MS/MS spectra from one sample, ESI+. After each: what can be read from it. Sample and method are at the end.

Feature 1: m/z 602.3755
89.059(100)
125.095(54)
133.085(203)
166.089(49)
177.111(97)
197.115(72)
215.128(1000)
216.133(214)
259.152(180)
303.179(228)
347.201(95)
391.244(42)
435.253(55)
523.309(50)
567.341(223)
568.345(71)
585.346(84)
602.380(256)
C27H56NO13+; most likely C27H52O13 as [M+NH4]+. No structure assigned. (p = 0.93). RT 163 s.
Annotated peaks: m/z 585.346 C27H53O13+ (NH3 lost) | m/z 523.309 C25H47O11+ (C2H9NO2 lost) | m/z 303.179 C15H27O6+ | m/z 259.152 C13H23O5+ | m/z 215.128 C11H19O4+ | m/z 177.111 C8H17O4+ | m/z 133.085 C6H13O3+ | m/z 125.095 C8H13O+ | m/z 89.059 C4H9O2+
Structure candidates for C27H52O13 [M+NH4]+, most likely first: O=C(O)CCCCCCCC(=O)OCCOCCOCCOCCOCCOCCOCCOCCOCCO (in silico), p=15% | O=C(CCCCCCCC(=O)OCCOCCOCCOCCOCCO)OCCOCCOCCOCCO (in silico), p=7% | none of these, p=78%

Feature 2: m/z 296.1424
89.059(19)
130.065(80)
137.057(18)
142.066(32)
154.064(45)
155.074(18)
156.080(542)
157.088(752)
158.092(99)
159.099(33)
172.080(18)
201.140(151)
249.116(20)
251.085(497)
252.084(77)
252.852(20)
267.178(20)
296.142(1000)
Tentative: sumatriptan (C14H21N3O2S, [M+H]+), CNS(=O)(=O)Cc1ccc2[nH]cc(CCN(C)C)c2c1, or a close isomer. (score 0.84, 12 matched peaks). RT 32 s.
Annotated peaks: m/z 296.142 precursor | m/z 251.085 C12H15N2O2S+ (C2H7N lost) | m/z 157.088 C11H11N+• | m/z 156.080 C11H10N+ | m/z 142.066 C10H8N+ | m/z 130.065 C9H8N+

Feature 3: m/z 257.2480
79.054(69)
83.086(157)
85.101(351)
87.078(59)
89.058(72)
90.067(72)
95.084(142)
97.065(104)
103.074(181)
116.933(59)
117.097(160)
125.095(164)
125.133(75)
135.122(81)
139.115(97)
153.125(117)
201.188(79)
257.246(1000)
Composition C16H33O2+; not identified further. Likely class: Fatty Acyls. (p = 0.90). RT 387 s.
Annotated peaks: m/z 257.246 precursor | m/z 125.133 C9H17+ | m/z 125.095 C8H13O+ | m/z 103.074 C5H11O2+ | m/z 97.065 C6H9O+ | m/z 95.084 C7H11+ | m/z 85.101 C6H13+ | m/z 83.086 C6H11+ | m/z 79.054 C6H7+
Structure candidates for C16H32O2 [M+H]+, most likely first: Methyl pentadecanoate, CCCCCCCCCCCCCCC(=O)OC, p=33% | Tetradecyl acetate, CCCCCCCCCCCCCCOC(C)=O, p=4% | Palmitic acid, CCCCCCCCCCCCCCCC(=O)O, p=3% | none of these, p=60%

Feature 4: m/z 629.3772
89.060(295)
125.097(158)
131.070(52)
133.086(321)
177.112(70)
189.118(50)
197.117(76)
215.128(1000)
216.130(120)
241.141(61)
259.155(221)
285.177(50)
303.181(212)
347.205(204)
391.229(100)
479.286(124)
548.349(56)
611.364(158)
C29H57O14+; most likely C29H56O14 as [M+H]+. No structure assigned. (p = 0.95). RT 164 s.
Annotated peaks: m/z 611.364 C29H55O13+ (H2O lost) | m/z 347.205 C17H31O7+ | m/z 215.128 C11H19O4+ | m/z 197.117 C11H17O3+ | m/z 177.112 C8H17O4+ | m/z 133.086 C6H13O3+ | m/z 131.070 C6H11O3+ | m/z 89.060 C4H9O2+
Structure candidates for C29H56O14 [M+H]+, most likely first: O=C(O)CCCCCCCC(=O)OCCOCCOCCOCCOCCOCCOCCOCCOCCOCCO (in silico), p=20% | none of these, p=80%

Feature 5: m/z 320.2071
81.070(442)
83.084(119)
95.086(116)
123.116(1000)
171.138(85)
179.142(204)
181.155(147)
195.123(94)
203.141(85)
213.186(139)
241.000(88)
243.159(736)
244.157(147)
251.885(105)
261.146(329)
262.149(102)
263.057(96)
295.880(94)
C15H30NO6+; most likely C15H26O6 as [M+NH4]+. No structure assigned. (p = 0.94). RT 199 s.
Annotated peaks: m/z 243.159 C13H23O4+ (C2H7NO2 lost) | m/z 195.123 C8H19O5+ | m/z 179.142 C12H19O+ | m/z 171.138 C10H19O2+ | m/z 123.116 C9H15+ | m/z 95.086 C7H11+ | m/z 81.070 C6H9+

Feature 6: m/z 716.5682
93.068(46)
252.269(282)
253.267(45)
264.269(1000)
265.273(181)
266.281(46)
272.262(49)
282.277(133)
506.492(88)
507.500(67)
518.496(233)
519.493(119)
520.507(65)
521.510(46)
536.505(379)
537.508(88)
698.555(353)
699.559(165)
C40H78NO9+; most likely C40H77NO9 as [M+H]+. No structure assigned. (p = 0.96). RT 424 s.
Annotated peaks: m/z 698.555 C40H76NO8+ (H2O lost) | m/z 520.507 C34H66NO2+ | m/z 519.493 C38H63+ | m/z 506.492 C33H64NO2+ | m/z 282.277 C18H36NO+ | m/z 264.269 C18H34N+

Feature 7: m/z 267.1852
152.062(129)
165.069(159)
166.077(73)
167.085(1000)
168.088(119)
C18H23N2+; most likely C18H22N2 as [M+H]+. No structure assigned. Likely class: Benzene and substituted derivatives. (p = 0.89). RT 169 s.
Annotated peaks: m/z 167.085 C13H11+ | m/z 165.069 C13H9+ | m/z 152.062 C12H8+•
Structure candidates for C18H22N2 [M+H]+, most likely first: Cyclizine, CN1CCN(C(c2ccccc2)c2ccccc2)CC1, p=26% | none of these, p=74%

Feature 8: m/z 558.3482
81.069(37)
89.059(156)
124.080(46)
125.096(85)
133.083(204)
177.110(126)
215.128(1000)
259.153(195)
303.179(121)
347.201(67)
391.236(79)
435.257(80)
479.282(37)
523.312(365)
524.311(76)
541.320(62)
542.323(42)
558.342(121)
C25H52NO12+; most likely C25H48O12 as [M+NH4]+. No structure assigned. (p = 0.94). RT 162 s.
Annotated peaks: m/z 558.342 precursor | m/z 541.320 C25H49O12+ (NH3 lost) | m/z 523.312 C25H47O11+ (H2O + NH3 lost) | m/z 303.179 C15H27O6+ | m/z 259.153 C13H23O5+ | m/z 215.128 C11H19O4+ | m/z 125.096 C8H13O+ | m/z 89.059 C4H9O2+
Structure candidates for C25H48O12 [M+NH4]+, most likely first: O=C(O)CCCCCCCC(=O)OCCOCCOCCOCCOCCOCCOCCOCCO (in silico), p=13% | O=C(CCCCCCCC(=O)OCCOCCOCCOCCO)OCCOCCOCCOCCO (in silico), p=9% | none of these, p=78%

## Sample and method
Sample origin: Homo sapiens
Acquired on: maXis
Preparation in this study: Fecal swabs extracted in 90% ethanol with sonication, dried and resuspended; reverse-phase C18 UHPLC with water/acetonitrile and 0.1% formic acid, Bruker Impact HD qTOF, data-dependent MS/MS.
Extract: 90% ethanol
Material: feces (swab extract)
Project: AMG 500 09202016
